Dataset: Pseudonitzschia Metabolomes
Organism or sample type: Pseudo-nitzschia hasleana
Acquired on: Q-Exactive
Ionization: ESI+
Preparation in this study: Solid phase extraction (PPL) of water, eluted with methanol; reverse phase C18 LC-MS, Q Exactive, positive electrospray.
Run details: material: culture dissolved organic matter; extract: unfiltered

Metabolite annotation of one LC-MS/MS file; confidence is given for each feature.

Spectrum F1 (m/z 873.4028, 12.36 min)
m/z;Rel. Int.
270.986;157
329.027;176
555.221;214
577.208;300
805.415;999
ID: Unknown.

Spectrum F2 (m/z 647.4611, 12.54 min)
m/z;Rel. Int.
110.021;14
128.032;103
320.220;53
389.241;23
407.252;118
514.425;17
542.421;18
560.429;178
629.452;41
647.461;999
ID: Likely formula C35H64N2O7 ([M+Na]+, ion C35H64N2NaO7+).
Ranked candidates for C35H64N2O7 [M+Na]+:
0.22 CCCCC=CCCCCCCCC(=O)OC(CCCCCCCC)CCCCCCC(=O)NCC(=O)NC(CO)C(=O)O
0.09 CC(C)CCCCCCCC=CCCC(=O)OC(CCCCCCCCCC(C)C)CC(=O)NCC(=O)NC(CO)C(=O)O (in silico)
0.05 CCCCCC=CCCCCCCCC(=O)OC(CCCCCCC)CCCCCCC(=O)NCC(=O)NC(CO)C(=O)O
0.64 none of these
Annotated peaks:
m/z 647.461 C35H64N2NaO7+ (precursor)
m/z 629.452 C35H62N2NaO6+ loss of H2O
m/z 560.429 C32H59NNaO5+ loss of C3H5NO2
m/z 542.421 C34H56NO4+
m/z 407.252 C20H36N2NaO5+
m/z 389.241 C20H34N2NaO4+
m/z 320.220 C17H31NNaO3+
m/z 128.032 C3H7NNaO3+
m/z 110.021 C3H5NNaO2+

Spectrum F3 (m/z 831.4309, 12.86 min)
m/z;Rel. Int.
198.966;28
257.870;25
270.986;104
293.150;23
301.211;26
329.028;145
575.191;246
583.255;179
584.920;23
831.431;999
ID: Not annotated.

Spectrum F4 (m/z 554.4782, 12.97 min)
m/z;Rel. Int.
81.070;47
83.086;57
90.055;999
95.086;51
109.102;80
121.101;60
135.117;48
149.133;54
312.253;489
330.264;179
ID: The ion is C33H64NO5+.
Annotated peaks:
m/z 330.264 C18H36NO4+
m/z 312.253 C18H34NO3+
m/z 149.133 C11H17+
m/z 135.117 C10H15+
m/z 121.101 C9H13+
m/z 109.102 C8H13+
m/z 95.086 C7H11+
m/z 90.055 C3H8NO2+
m/z 83.086 C6H11+
m/z 81.070 C6H9+
